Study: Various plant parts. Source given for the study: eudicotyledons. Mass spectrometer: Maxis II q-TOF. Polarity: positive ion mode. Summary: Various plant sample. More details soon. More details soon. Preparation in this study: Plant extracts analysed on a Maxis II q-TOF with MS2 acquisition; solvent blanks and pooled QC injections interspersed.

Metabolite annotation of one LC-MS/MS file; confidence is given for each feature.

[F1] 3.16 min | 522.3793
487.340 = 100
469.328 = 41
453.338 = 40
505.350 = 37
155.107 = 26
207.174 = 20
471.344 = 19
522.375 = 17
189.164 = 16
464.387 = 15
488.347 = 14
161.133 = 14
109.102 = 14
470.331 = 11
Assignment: Ion C30H52NO6+, likely [M+NH4]+ of C30H48O6; structure open.
Assigned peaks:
  522.375 = C30H52NO6+ (precursor)
  505.350 = C30H49O6+
  488.347 = C30H48O5+•
  487.340 = C30H47O5+
  464.387 = C29H52O4+•
  207.174 = C14H23O+
  189.164 = C14H21+
  155.107 = C9H15O2+
  109.102 = C8H13+

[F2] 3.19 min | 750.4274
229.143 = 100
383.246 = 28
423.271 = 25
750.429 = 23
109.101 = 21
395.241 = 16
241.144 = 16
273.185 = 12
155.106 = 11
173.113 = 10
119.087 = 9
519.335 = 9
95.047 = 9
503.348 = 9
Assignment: Unknown.

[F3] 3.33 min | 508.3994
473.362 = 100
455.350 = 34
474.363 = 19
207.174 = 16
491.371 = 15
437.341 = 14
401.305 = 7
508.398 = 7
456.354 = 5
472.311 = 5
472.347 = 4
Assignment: Ion C30H54NO5+, likely [M+NH4]+ of C30H50O5; structure open.
Assigned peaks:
  508.398 = C30H54NO5+ (precursor)
  491.371 = C30H51O5+
  473.362 = C30H49O4+
  455.350 = C30H47O3+
  437.341 = C30H45O2+
  207.174 = C14H23O+

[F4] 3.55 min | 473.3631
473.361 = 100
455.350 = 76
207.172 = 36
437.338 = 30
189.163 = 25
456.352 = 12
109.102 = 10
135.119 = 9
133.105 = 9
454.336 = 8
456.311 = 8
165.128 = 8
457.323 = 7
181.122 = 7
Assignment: Ion formula C30H49O4+; adduct and structure open.
Assigned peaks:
  473.361 = C30H49O4+ (precursor)
  455.350 = C30H47O3+
  189.163 = C14H21+
  181.122 = C11H17O2+
  165.128 = C11H17O+
  109.102 = C8H13+

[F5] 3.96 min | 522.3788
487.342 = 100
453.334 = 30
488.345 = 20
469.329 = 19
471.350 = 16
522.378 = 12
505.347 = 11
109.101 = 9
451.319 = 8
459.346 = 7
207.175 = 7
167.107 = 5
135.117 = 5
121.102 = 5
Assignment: Ion C30H52NO6+, likely [M+NH4]+ of C30H48O6; structure open.
Assigned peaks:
  522.378 = C30H52NO6+ (precursor)
  487.342 = C30H47O5+
  469.329 = C30H45O4+
  459.346 = C29H47O4+
  451.319 = C30H43O3+
  207.175 = C14H23O+
  167.107 = C10H15O2+
  109.101 = C8H13+

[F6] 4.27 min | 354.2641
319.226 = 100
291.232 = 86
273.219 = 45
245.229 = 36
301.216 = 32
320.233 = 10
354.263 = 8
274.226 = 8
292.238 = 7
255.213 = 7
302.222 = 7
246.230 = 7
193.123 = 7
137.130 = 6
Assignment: Ion formula C20H36NO4+; adduct and structure open.
Assigned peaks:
  354.263 = C20H36NO4+ (precursor)
  320.233 = C20H32O3+•
  319.226 = C20H31O3+
  301.216 = C20H29O2+
  291.232 = C19H31O2+

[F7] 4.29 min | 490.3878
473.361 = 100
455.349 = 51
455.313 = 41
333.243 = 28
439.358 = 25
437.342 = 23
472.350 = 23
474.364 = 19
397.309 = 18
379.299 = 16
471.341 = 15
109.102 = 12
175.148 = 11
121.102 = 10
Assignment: Ion C30H52NO4+, likely [M+NH4]+ of C30H48O4; structure open.
Assigned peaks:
  473.361 = C30H49O4+
  455.349 = C30H47O3+
  437.342 = C30H45O2+
  397.309 = C27H41O2+
  379.299 = C27H39O+
  333.243 = C21H33O3+

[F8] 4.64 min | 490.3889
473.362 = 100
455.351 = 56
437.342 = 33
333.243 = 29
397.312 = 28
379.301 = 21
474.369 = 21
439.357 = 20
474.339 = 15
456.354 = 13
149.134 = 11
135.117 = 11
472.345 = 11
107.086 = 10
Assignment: Ion formula C30H52NO4+; adduct and structure open.
Assigned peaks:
  473.362 = C30H49O4+
  455.351 = C30H47O3+
  437.342 = C30H45O2+
  397.312 = C27H41O2+
  379.301 = C27H39O+
  333.243 = C21H33O3+
  107.086 = C8H11+

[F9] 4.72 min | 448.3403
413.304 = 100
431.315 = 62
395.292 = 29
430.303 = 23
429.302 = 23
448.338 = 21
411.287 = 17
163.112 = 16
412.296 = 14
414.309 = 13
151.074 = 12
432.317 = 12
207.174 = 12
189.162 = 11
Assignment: Ion C27H46NO4+, likely [M+NH4]+ of C27H42O4; structure open.
Assigned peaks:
  448.338 = C27H46NO4+ (precursor)
  431.315 = C27H43O4+
  413.304 = C27H41O3+
  412.296 = C27H40O3+•
  207.174 = C14H23O+
  163.112 = C11H15O+

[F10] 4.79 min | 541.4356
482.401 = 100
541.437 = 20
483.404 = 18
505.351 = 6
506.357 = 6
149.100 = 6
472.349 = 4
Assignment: Unassigned.

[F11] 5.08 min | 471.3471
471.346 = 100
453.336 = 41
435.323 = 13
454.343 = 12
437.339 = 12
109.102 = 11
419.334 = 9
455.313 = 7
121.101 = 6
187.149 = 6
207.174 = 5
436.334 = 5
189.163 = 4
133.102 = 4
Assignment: Ion formula C30H47O4+; adduct and structure open.
Assigned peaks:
  471.346 = C30H47O4+ (precursor)
  455.313 = C29H43O4+
  454.343 = C30H46O3+•
  453.336 = C30H45O3+
  436.334 = C30H44O2+•
  207.174 = C14H23O+
  189.163 = C14H21+
  187.149 = C14H19+
  109.102 = C8H13+
Possible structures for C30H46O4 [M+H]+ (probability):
  CC(=CCCC(CO)C1CCC2(C)C3=C(CCC12C)C1(C)CCC(=O)C(C)(C)C1CC3)C(=O)O (19%)
  23-Hydroxymangiferonic acid, CC(=CC(O)CC(C)C1CCC2(C)C3CCC4C(C)(C)C(=O)CCC45CC35CCC12C)C(=O)O (5%)
  not listed (76%)

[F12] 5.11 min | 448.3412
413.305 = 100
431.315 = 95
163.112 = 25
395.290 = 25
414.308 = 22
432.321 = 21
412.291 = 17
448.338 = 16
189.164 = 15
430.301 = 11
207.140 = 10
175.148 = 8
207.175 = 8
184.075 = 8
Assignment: Ion C27H46NO4+, likely [M+NH4]+ of C27H42O4; structure open.
Assigned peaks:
  448.338 = C27H46NO4+ (precursor)
  431.315 = C27H43O4+
  413.305 = C27H41O3+
  207.175 = C14H23O+
  189.164 = C14H21+
  184.075 = C12H10NO+
  163.112 = C11H15O+

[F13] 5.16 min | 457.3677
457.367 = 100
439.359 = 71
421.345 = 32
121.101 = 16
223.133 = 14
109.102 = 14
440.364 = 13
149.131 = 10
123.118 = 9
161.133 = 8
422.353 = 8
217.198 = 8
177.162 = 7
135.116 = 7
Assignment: Ion formula C30H49O3+; adduct and structure open.
Assigned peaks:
  457.367 = C30H49O3+ (precursor)
  439.359 = C30H47O2+
  422.353 = C30H46O+•
  421.345 = C30H45O+
  223.133 = C13H19O3+
  109.102 = C8H13+

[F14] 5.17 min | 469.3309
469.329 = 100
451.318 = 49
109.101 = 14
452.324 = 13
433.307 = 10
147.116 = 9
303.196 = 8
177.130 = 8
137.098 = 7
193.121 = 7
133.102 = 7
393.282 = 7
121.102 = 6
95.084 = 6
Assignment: Ion formula C30H45O4+; adduct and structure open.
Assigned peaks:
  469.329 = C30H45O4+ (precursor)
  451.318 = C30H43O3+
  303.196 = C19H27O3+
  109.101 = C8H13+
Possible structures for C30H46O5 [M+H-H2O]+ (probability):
  11-Anhydro-16-oxoalisol A, CC(CC(O)C(O)C(C)(C)O)C1=C2C=CC3C4(C)CCC(=O)C(C)(C)C4CCC3(C)C2(C)CC1=O (10%)
  not listed (90%)

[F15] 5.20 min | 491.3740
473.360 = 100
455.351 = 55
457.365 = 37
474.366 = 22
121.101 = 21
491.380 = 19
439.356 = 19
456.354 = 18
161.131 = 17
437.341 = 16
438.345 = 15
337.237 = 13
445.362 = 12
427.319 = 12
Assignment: Ion formula probably C30H51O5+.
Assigned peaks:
  473.360 = C30H49O4+
  455.351 = C30H47O3+
  437.341 = C30H45O2+
  427.319 = C28H43O3+
  337.237 = C20H33O4+

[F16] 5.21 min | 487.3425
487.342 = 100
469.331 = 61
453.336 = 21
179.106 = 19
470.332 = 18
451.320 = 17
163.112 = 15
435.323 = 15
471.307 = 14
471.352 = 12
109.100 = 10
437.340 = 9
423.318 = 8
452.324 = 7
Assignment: Ion formula C30H47O5+; adduct and structure open.
Assigned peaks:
  487.342 = C30H47O5+ (precursor)
  469.331 = C30H45O4+
  451.320 = C30H43O3+
  179.106 = C11H15O2+
  163.112 = C11H15O+
  109.100 = C8H13+
Possible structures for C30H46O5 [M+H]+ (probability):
  Quillaic acid, CC1(C)CCC2(C(=O)O)C(O)CC3(C)C(=CCC4C5(C)CCC(O)C(C)(C=O)C5CCC43C)C2C1 (19%)
  not listed (81%)

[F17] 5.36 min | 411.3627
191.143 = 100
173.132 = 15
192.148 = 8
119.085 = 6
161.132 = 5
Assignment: Ion formula C29H47O+; adduct and structure open.
Assigned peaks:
  191.143 = C13H19O+
  173.132 = C13H17+
  119.085 = C9H11+

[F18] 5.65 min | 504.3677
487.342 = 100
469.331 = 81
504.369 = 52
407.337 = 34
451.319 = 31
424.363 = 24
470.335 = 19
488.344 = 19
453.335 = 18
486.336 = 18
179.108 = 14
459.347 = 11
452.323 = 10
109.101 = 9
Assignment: Ion formula C30H50NO5+; adduct and structure open.
Assigned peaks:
  504.369 = C30H50NO5+ (precursor)
  487.342 = C30H47O5+
  486.336 = C30H46O5+•
  469.331 = C30H45O4+
  459.347 = C29H47O4+
  451.319 = C30H43O3+
  407.337 = C25H45NO3+•
  109.101 = C8H13+

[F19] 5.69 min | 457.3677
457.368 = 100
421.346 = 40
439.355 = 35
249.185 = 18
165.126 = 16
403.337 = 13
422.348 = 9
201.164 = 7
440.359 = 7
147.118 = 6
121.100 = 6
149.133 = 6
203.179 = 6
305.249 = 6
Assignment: Ion formula C30H49O3+; adduct and structure open.
Assigned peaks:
  457.368 = C30H49O3+ (precursor)
  439.355 = C30H47O2+
  421.346 = C30H45O+
  403.337 = C30H43+
  305.249 = C20H33O2+
  249.185 = C16H25O2+
  203.179 = C15H23+
  201.164 = C15H21+
  165.126 = C11H17O+

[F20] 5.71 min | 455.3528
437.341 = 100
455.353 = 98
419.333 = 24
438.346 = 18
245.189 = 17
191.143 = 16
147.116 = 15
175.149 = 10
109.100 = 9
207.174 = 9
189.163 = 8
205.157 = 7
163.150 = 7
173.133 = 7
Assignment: Ion formula C30H47O3+; adduct and structure open.
Assigned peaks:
  455.353 = C30H47O3+ (precursor)
  437.341 = C30H45O2+
  419.333 = C30H43O+
  245.189 = C17H25O+
  207.174 = C14H23O+
  191.143 = C13H19O+
  189.163 = C14H21+
  173.133 = C13H17+

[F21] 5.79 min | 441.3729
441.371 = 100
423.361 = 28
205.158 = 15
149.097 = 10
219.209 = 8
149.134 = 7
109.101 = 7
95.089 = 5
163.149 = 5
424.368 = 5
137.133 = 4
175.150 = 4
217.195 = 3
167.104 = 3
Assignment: Ion formula C30H49O2+; adduct and structure open.
Assigned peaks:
  441.371 = C30H49O2+ (precursor)
  424.368 = C30H48O+•
  423.361 = C30H47O+
  217.195 = C16H25+
  205.158 = C14H21O+
  149.097 = C10H13O+
  137.133 = C10H17+
  109.101 = C8H13+

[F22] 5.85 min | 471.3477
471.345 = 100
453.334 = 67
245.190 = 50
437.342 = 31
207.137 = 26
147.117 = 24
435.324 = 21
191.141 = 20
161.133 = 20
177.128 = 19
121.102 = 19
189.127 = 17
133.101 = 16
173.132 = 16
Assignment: Ion formula C30H47O4+; adduct and structure open.
Assigned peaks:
  471.345 = C30H47O4+ (precursor)
  453.334 = C30H45O3+
  435.324 = C30H43O2+
  245.190 = C17H25O+
  207.137 = C13H19O2+
  189.127 = C13H17O+
  177.128 = C12H17O+
  173.132 = C13H17+

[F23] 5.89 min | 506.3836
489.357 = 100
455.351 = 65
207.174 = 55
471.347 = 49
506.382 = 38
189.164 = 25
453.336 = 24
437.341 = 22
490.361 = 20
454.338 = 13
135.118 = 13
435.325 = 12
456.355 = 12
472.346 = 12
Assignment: Ion C30H52NO5+, likely [M+NH4]+ of C30H48O5; structure open.
Assigned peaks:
  506.382 = C30H52NO5+ (precursor)
  489.357 = C30H49O5+
  471.347 = C30H47O4+
  453.336 = C30H45O3+
  435.325 = C30H43O2+
  207.174 = C14H23O+
  189.164 = C14H21+

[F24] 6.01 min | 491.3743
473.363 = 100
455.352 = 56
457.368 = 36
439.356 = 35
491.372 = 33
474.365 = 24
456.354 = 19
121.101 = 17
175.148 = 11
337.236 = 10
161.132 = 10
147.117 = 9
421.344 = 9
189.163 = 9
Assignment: Ion formula probably C30H51O5+.
Assigned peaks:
  491.372 = C30H51O5+ (precursor)
  473.363 = C30H49O4+
  455.352 = C30H47O3+
  337.236 = C20H33O4+
  189.163 = C14H21+

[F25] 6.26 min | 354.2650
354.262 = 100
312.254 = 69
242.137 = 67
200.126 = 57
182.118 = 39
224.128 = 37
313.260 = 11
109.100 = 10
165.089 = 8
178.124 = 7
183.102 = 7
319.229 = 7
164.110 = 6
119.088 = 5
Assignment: Ion formula C20H36NO4+; adduct and structure open.
Assigned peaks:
  354.262 = C20H36NO4+ (precursor)
  312.254 = C18H34NO3+
  242.137 = C12H20NO4+
  224.128 = C12H18NO3+
  183.102 = C10H15O3+
  182.118 = C10H16NO2+
  109.100 = C8H13+

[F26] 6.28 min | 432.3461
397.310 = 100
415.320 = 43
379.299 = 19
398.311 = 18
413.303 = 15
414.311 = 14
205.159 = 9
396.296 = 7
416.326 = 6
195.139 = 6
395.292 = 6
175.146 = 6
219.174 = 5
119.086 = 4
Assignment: Ion C27H46NO3+, likely [M+NH4]+ of C27H42O3; structure open.
Assigned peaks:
  415.320 = C27H43O3+
  414.311 = C27H42O3+•
  397.310 = C27H41O2+
  379.299 = C27H39O+
  219.174 = C15H23O+
  205.159 = C14H21O+
  119.086 = C9H11+

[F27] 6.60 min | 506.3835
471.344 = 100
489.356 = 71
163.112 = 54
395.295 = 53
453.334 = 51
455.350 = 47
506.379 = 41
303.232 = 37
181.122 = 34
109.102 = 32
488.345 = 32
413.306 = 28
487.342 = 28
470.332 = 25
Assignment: Ion formula C30H52NO5+; adduct and structure open.
Assigned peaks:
  506.379 = C30H52NO5+ (precursor)
  489.356 = C30H49O5+
  471.344 = C30H47O4+
  453.334 = C30H45O3+
  413.306 = C27H41O3+
  395.295 = C27H39O2+
  303.232 = C20H31O2+
  181.122 = C11H17O2+
  163.112 = C11H15O+
  109.102 = C8H13+

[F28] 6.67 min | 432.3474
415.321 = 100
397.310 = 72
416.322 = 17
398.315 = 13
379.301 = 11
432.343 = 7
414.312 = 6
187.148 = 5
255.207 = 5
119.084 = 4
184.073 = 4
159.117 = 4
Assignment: Ion C27H46NO3+, likely [M+NH4]+ of C27H42O3; structure open. Likely class: Steroids and steroid derivatives.
Assigned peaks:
  432.343 = C27H46NO3+ (precursor)
  415.321 = C27H43O3+
  397.310 = C27H41O2+
  379.301 = C27H39O+
  187.148 = C14H19+
  159.117 = C12H15+

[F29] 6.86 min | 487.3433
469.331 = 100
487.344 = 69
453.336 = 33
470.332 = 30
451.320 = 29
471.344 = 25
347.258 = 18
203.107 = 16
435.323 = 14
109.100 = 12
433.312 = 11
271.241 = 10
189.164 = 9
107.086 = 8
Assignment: Ion formula C30H47O5+; adduct and structure open.
Assigned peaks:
  487.344 = C30H47O5+ (precursor)
  469.331 = C30H45O4+
  451.320 = C30H43O3+
  433.312 = C30H41O2+
  347.258 = C22H35O3+
  271.241 = C20H31+
  203.107 = C13H15O2+
  189.164 = C14H21+
  109.100 = C8H13+
  107.086 = C8H11+

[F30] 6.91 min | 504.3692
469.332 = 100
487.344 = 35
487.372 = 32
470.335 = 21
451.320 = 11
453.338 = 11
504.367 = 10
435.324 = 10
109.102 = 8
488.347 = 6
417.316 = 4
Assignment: Ion C30H50NO5+, likely [M+NH4]+ of C30H46O5; structure open.
Assigned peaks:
  504.367 = C30H50NO5+ (precursor)
  487.344 = C30H47O5+
  469.332 = C30H45O4+
  451.320 = C30H43O3+
  109.102 = C8H13+
